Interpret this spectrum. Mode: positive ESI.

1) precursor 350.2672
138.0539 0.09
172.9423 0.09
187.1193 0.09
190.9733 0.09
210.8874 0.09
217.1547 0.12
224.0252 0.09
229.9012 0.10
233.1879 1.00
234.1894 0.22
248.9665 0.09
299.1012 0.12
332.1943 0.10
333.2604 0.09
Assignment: Ion formula C21H36NO3+; adduct and structure open. Confidence 0.97. Retention 325 s.
Peak assignments: 138.0539 C7H8NO2+; 233.1879 C16H25O+

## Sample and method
Organism or sample type: Homo sapiens
Mass spectrometer: maXis
Treatment: culture in medium at set pH
Material: cystic fibrosis sputum
Clinical group: cystic fibrosis
Dose: pH 8.5
Project: WinCF pH Experiment Dec 2015
Tags: Cystic Fibrosis
